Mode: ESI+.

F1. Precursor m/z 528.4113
89.0599 28 C4H9O2+
133.0857 33
177.1122 14
371.2282 14 C16H35O9+
465.2478 10
511.3845 67 C26H55O9+ (loss of NH3)
512.3901 15
525.2677 46
526.2708 25
528.4105 100 C26H58NO9+ (precursor)
Call: Ion C26H58NO9+, likely [M+NH4]+ of C26H54O9; structure open. Class: Organooxygen compounds. Confidence 0.99. Retention 5.9 min.
Structure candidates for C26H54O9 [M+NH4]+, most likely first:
  CCCCCCCCCCOCCOCCOCCOCCOCCOCCOCCOCCO: 0.45
  CC(C)CCCCCCCOCCOCCOCCOCCOCCOCCOCCOCCO: 0.05
  CCCCCC(CCC)COCCOCCOCCOCCOCCOCCOCCOCCO: 0.04
  something else: 0.46

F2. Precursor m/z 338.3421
83.0855 3 C6H11+
95.0850 3 C7H11+
97.1013 9 C7H13+
111.0794 4
111.1184 7
114.0891 4
135.1162 5 C10H15+
226.2170 4 C14H28NO+
321.3163 19 C22H41O+ (loss of NH3)
338.3415 100 C22H44NO+ (precursor)
Call: Ion C22H44NO+, likely [M+H]+ of C22H43NO; structure open. Confidence 0.96. Retention 8.3 min.

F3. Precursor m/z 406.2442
93.0706 9 C7H9+
107.0856 18 C8H11+
121.1024 10
149.1329 100 C11H17+
189.1626 14
190.1679 8
267.1959 9 C16H27O3+
269.1729 10
327.2157 10 C18H31O5+ (loss of CH5NO3)
329.1963 45 C17H29O6+ (loss of C2H7NO2)
Call: Ion C19H36NO8+, likely [M+NH4]+ of C19H32O8; structure open. Class: Carboxylic acids and derivatives. Confidence 0.96. Retention 5.2 min.

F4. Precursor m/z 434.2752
81.0690 12 C6H9+
95.0852 13 C7H11+
121.1001 28
135.1186 19
177.1640 100 C13H21+
217.1939 12
237.1853 30 C15H25O2+
297.2075 78 C17H29O4+
357.2278 87 C19H33O6+ (loss of C2H7NO2)
358.2335 20
Call: Ion C21H40NO8+, likely [M+NH4]+ of C21H36O8; structure open. Class: Carboxylic acids and derivatives. Confidence 0.99. Retention 5.7 min.
Structure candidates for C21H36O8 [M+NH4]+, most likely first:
  [7-acetyloxy-4,4-bis(3-acetyloxypropyl)heptyl] acetate, CC(=O)OCCCC(CCCOC(C)=O)(CCCOC(C)=O)CCCOC(C)=O: 0.08
  [(2S,3S,4R)-2,3,4-triacetyloxytridecyl] acetate, CCCCCCCCCC(OC(C)=O)C(OC(C)=O)C(COC(C)=O)OC(C)=O: 0.05
  something else: 0.87

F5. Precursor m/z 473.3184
173.0372 9 C7H10O3P+
249.0687 55
250.0725 7
305.1311 51 C17H22O3P+
306.1360 21
361.1942 77 C21H30O3P+
362.1969 33
417.2568 58 C25H38O3P+ (loss of C4H8)
418.2595 20
473.3185 100 C29H46O3P+ (precursor)
Call: Ion C29H46O3P+, likely [M+H]+ of C29H45O3P; structure open. Class: Benzene and substituted derivatives. Confidence 0.92. Retention 8.4 min.
Structure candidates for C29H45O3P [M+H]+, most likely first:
  CC(C)(C)c1ccc(OP(C)(=O)Oc2ccc(C(C)(C)C)cc2C(C)(C)C)c(C(C)(C)C)c1: 0.25
  bis(2,4-ditert-butylphenyl) methyl phosphite, COP(Oc1ccc(C(C)(C)C)cc1C(C)(C)C)Oc1ccc(C(C)(C)C)cc1C(C)(C)C: 0.14
  Cc1cc(C(C)(C)C)c(OP(O)Oc2ccc(C(C)(C)C)cc2C(C)(C)C)c(C(C)(C)C)c1: 0.11
  something else: 0.50

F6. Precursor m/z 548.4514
98.9858 6
117.0919 7 C6H13O2+
137.1087 6
171.1391 12 C10H19O2+
199.1699 67 C12H23O2+
227.2009 100 C14H27O2+
297.2741 8
311.2923 7
531.4169 11
531.4570 6
Call: Ion formula C30H62NO7+; adduct and structure open. Confidence 0.93. Retention 8.8 min.

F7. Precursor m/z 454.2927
199.1740 8
279.1248 12
293.2090 8
313.2740 100 C19H37O3+
314.2749 11
339.1390 12
436.2887 17
451.2289 15
452.2327 11
454.2926 42 C21H45NO7P+ (precursor)
Call: lysophosphatidylethanolamine; LPE 16:0; C21H44NO7P; [M+H]+. Retention 5.8 min.

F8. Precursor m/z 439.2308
95.0851 1 C7H11+
121.1020 2 C9H13+
135.1155 1
177.1653 2
259.1691 2
319.1894 5
377.2330 2
379.2129 11 C21H31O6+ (loss of H5NaO2)
437.2505 6
439.2307 100 C21H36NaO8+ (precursor)
Call: Ion C21H36NaO8+, likely [M+Na]+ of C21H36O8; structure open. Class: Carboxylic acids and derivatives. Confidence 0.98. Retention 5.7 min.

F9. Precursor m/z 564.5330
264.2676 33 C18H34N+
282.2784 52 C18H36NO+
309.3324 18
310.3094 16 C20H40NO+
327.3340 11
469.3237 11
546.5178 22
561.3214 100
562.3258 40
562.8993 9
Call: Fragments are those of a ceramide. Mass fits Cer 18:1;O2/18:1, C36H69NO3, as [M+H]+. Retention 9.9 min.

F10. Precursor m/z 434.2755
81.0705 28 C6H9+
95.0840 20
121.1007 32 C9H13+
135.1169 32 C10H15+
177.1640 100 C13H21+
235.2071 21 C16H27O+
237.1868 33
297.2049 94 C17H29O4+
355.2490 24 C20H35O5+ (loss of CH5NO3)
357.2267 100 C19H33O6+ (loss of C2H7NO2)
Call: Ion C21H40NO8+, likely [M+NH4]+ of C21H36O8; structure open. Class: Carboxylic acids and derivatives. Confidence 0.97. Retention 5.7 min.
Structure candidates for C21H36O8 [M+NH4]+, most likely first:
  [7-acetyloxy-4,4-bis(3-acetyloxypropyl)heptyl] acetate, CC(=O)OCCCC(CCCOC(C)=O)(CCCOC(C)=O)CCCOC(C)=O: 0.07
  [(2S,3S,4R)-2,3,4-triacetyloxytridecyl] acetate, CCCCCCCCCC(OC(C)=O)C(OC(C)=O)C(COC(C)=O)OC(C)=O: 0.05
  something else: 0.88

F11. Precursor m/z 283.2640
83.0858 45 C6H11+
85.1011 44 C6H13+
97.1016 28 C7H13+
121.1015 41 C9H13+
135.1175 39 C10H15+
139.1143 34
153.1291 66
247.2416 92 C18H31+ (loss of 2 H2O)
265.2532 100 C18H33O+ (loss of H2O)
283.2614 27 C18H35O2+ (precursor)
Call: Ion formula C18H35O2+; adduct and structure open. Confidence 1.00. Retention 6.4 min.

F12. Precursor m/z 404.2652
107.0870 35
121.1005 47 C9H13+
133.1005 24
149.1341 70
189.1643 100 C14H21+
207.1749 37 C14H23O+
267.1953 89 C16H27O3+
269.1743 33 C15H25O4+
327.2137 60
329.1951 47 C17H29O6+ (loss of C3H9NO)
Call: Ion C20H38NO7+, likely [M+NH4]+ of C20H34O7; structure open. Confidence 0.95. Retention 5.2 min.

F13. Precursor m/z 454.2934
85.1000 5
216.0667 5
282.2750 8
313.2746 100 C19H37O3+
314.2724 12
339.1404 7
393.2364 7
436.2790 24
451.2332 6
454.2945 49 C21H45NO7P+ (precursor)
Call: lysophosphatidylethanolamine; LPE 16:0; C21H44NO7P; [M+H]+. Retention 5.8 min.

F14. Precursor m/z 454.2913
85.1037 9
185.0964 7 C13H13O+
199.1695 100 C12H23O2+
200.1692 12
313.2742 75 C19H37O3+
314.2714 10
363.1972 8
437.3044 12
438.3075 11
452.2349 16
Call: Fragments are those of a lysophosphatidylethanolamine. Mass fits LPE 16:0, C21H44NO7P, as [M+H]+. The spectrum gives chain length, not branching or attachment site. Retention 5.7 min.

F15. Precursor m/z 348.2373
95.0856 50 C7H11+
109.1018 17 C8H13+
121.1003 7 C9H13+
151.1476 100 C11H19+
152.1523 19
191.1791 8 C14H23+
211.1688 28 C13H23O2+
269.2116 8 C16H29O3+ (loss of CH5NO3)
271.1920 64 C15H27O4+ (loss of C2H7NO2)
272.1932 12
Call: Ion C17H34NO6+, likely [M+NH4]+ of C17H30O6; structure open. Class: Carboxylic acids and derivatives. Confidence 0.95. Retention 5.8 min.
Structure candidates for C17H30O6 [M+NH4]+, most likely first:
  (3,7-diacetyloxy-2,8-dimethylnonan-5-yl) acetate, CC(=O)OC(CC(OC(C)=O)C(C)C)CC(OC(C)=O)C(C)C: 0.13
  CCCCCCCCC(OC(C)=O)C(COC(C)=O)OC(C)=O (in silico): 0.11
  something else: 0.76

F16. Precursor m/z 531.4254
108.0848 16
117.0901 36
146.1105 10
171.1376 39 C10H19O2+
172.1400 18
175.1326 45 C9H19O3+
199.1721 52
227.2007 100 C14H27O2+
255.2293 31
256.2356 15
Call: Ion formula C30H59O7+; adduct and structure open. Confidence 0.91. Retention 8.8 min.

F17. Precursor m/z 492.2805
81.0684 22
119.0866 19 C9H11+
133.0993 20
147.1171 26 C11H15+
175.1489 100 C13H19+
235.1676 38
353.2387 17
355.2140 43
415.2295 65
416.2354 23
Call: Ion formula C23H42NO10+; adduct and structure open. Confidence 0.94. Retention 5.3 min.

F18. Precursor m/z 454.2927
89.0580 17
133.0852 20
199.1697 21 C12H23O2+
313.2728 100 C19H37O3+
314.2823 17
332.1899 16
419.1776 18
451.2248 28
452.2323 34
454.2902 75 C21H45NO7P+ (precursor)
Call: Level 3: LPE 16:0 | C21H44NO7P | [M+H]+. Retention 5.8 min.

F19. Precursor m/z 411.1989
93.0707 3 C7H9+
121.1002 2
149.1330 12 C11H17+
291.1538 4
349.1980 3 C18H30NaO5+ (loss of CH2O3)
351.1781 9 C17H28NaO6+ (loss of C2H4O2)
352.1846 2
405.1619 2
409.2200 10
411.1998 100 C19H32NaO8+ (precursor)
Call: Ion C19H32NaO8+, likely [M+Na]+ of C19H32O8; structure open. Class: Carboxylic acids and derivatives. Confidence 0.98. Retention 5.2 min.

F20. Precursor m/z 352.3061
89.0598 14
107.0710 4
133.0858 23
151.0979 5
177.1145 6
195.1218 100 C8H19O5+
196.1240 6
293.1768 4
335.2786 55 C18H39O5+ (loss of NH3)
336.2826 7
Call: Ion C18H42NO5+, likely [M+NH4]+ of C18H38O5; structure open. Class: Organooxygen compounds. Confidence 0.99. Retention 5.8 min.
Structure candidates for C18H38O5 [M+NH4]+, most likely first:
  2-[2-[2-(2-decoxyethoxy)ethoxy]ethoxy]ethanol, CCCCCCCCCCOCCOCCOCCOCCO: 0.49
  2-[2-[2-[2-(2-methylnonoxy)ethoxy]ethoxy]ethoxy]ethanol, CCCCCCCC(C)COCCOCCOCCOCCO: 0.06
  2-[2-[2-[2-(8-methylnonoxy)ethoxy]ethoxy]ethoxy]ethanol, CC(C)CCCCCCCOCCOCCOCCOCCO: 0.06
  2-[2-[2-[2-(2-propylheptoxy)ethoxy]ethoxy]ethoxy]ethanol, CCCCCC(CCC)COCCOCCOCCOCCO: 0.04
  something else: 0.35

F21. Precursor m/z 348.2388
81.0695 13 C6H9+
95.0847 36 C7H11+
109.1014 18 C8H13+
151.1488 49 C11H19+
152.1511 9
199.1696 100 C12H23O2+
200.1714 8
209.1880 6
211.1685 29 C13H23O2+
271.1907 38 C15H27O4+ (loss of C2H7NO2)
Call: Ion C17H34NO6+, likely [M+NH4]+ of C17H30O6; structure open. Confidence 0.99. Retention 5.5 min.
Structure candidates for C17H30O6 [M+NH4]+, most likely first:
  CCCCCCCCC(OC(C)=O)C(COC(C)=O)OC(C)=O (in silico): 0.15
  2,2-bis(acetyloxymethyl)nonyl acetate, CCCCCCCC(COC(C)=O)(COC(C)=O)COC(C)=O: 0.09
  (3,7-diacetyloxy-2,8-dimethylnonan-5-yl) acetate, CC(=O)OC(CC(OC(C)=O)C(C)C)CC(OC(C)=O)C(C)C: 0.05
  something else: 0.71

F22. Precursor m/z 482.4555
77.0421 8
224.2328 8
252.2831 9
264.2403 10
264.2693 100 C18H34N+
265.2738 27
282.2776 10
464.4494 55 C30H58NO2+ (loss of H2O)
465.4453 17
480.5542 15
Call: [M+H]+ of Cer 18:1;O2/12:0, C30H59NO3 (rule-based lipid annotation). Double-bond positions are not determined. Retention 8.8 min.

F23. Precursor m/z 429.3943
81.0671 5
109.1010 100 C8H13+
110.1043 10
127.1109 18 C8H15O+
128.1159 5
267.2679 11 C18H35O+
393.3741 20 C26H49O2+ (loss of 2 H2O)
394.3780 4
411.3810 7 C26H51O3+ (loss of H2O)
412.3848 5
Call: Ion C26H53O4+, likely [M+H]+ of C26H52O4; structure open. Class: Fatty Acyls. Confidence 0.97. Retention 8.4 min.

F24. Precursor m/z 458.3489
89.0598 19
121.0653 16 C8H9O+
133.0860 18
165.0928 9
247.2052 10 C17H27O+
291.2308 13
315.1790 62 C16H27O6+
441.3212 100 C25H45O6+ (loss of NH3)
442.3233 22
458.3476 25 C25H48NO6+ (precursor)
Call: Ion C25H48NO6+, likely [M+NH4]+ of C25H44O6; structure open. Class: Benzene and substituted derivatives. Confidence 0.96. Retention 6.4 min.
Structure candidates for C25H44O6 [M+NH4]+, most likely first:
  CCCCCCC(C)(C)c1ccc(OCCOCCOCCOCCOCCO)cc1: 0.50
  CCCCCCCCCc1ccc(OCCOCCOCCOCCOCCO)cc1: 0.06
  CCC(C)CCC(CC)c1ccc(OCCOCCOCCOCCOCCO)cc1: 0.04
  CCCCCC(C)(CC)c1ccc(OCCOCCOCCOCCOCCO)cc1: 0.04
  something else: 0.36

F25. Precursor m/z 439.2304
121.1020 3 C9H13+
177.1632 4 C13H21+
319.1879 6 C17H28NaO4+
377.2279 1 C20H34NaO5+ (loss of CH2O3)
379.2097 13 C19H32NaO6+ (loss of C2H4O2)
380.2072 1
423.3291 2
437.2054 1
437.2458 5
439.2307 100 C21H36NaO8+ (precursor)
Call: Ion C21H36NaO8+, likely [M+Na]+ of C21H36O8; structure open. Class: Carboxylic acids and derivatives. Confidence 0.97. Retention 5.7 min.

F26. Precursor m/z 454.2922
216.0633 7 C5H15NO6P+
282.2829 11
313.2734 100 C19H37O3+
314.2788 21
339.1399 6
393.2363 7
436.2888 19
437.2775 5
451.2332 10
454.2910 68 C21H45NO7P+ (precursor)
Call: Fragments are those of a lysophosphatidylethanolamine. Mass fits LPE 16:0, C21H44NO7P, as [M+H]+. Branching and the place of the chain on the backbone are not determined. Retention 5.8 min.

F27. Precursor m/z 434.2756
81.0704 12 C6H9+
95.0853 16 C7H11+
107.0861 14 C8H11+
121.1005 14 C9H13+
135.1179 16 C10H15+
177.1641 80 C13H21+
237.1857 31 C15H25O2+
297.2048 60 C17H29O4+
355.2486 12 C20H35O5+ (loss of CH5NO3)
357.2258 100 C19H33O6+ (loss of C2H7NO2)
Call: Ion C21H40NO8+, likely [M+NH4]+ of C21H36O8; structure open. Class: Carboxylic acids and derivatives. Confidence 0.99. Retention 5.7 min.
Structure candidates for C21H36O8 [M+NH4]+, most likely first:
  [7-acetyloxy-4,4-bis(3-acetyloxypropyl)heptyl] acetate, CC(=O)OCCCC(CCCOC(C)=O)(CCCOC(C)=O)CCCOC(C)=O: 0.08
  [(2S,3S,4R)-2,3,4-triacetyloxytridecyl] acetate, CCCCCCCCCC(OC(C)=O)C(OC(C)=O)C(COC(C)=O)OC(C)=O: 0.05
  something else: 0.87

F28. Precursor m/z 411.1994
93.0692 2 C7H9+
107.0863 3 C8H11+
149.1328 17 C11H17+
150.1370 3
291.1582 4
292.1615 2
349.1943 2
351.1812 12 C19H27O6+ (loss of H5NaO2)
409.2207 13
411.1992 100 C19H32NaO8+ (precursor)
Call: Ion C19H32NaO8+, likely [M+Na]+ of C19H32O8; structure open. Class: Carboxylic acids and derivatives. Confidence 0.96. Retention 5.2 min.

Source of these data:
Source: Homo sapiens
Acquired on: maXis impact HD
Material: stool (fecal swab)
Extract: 90% ethanol-water
Method: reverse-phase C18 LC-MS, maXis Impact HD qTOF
Project: American Gut Phase 1 - Metabolomics
Accession: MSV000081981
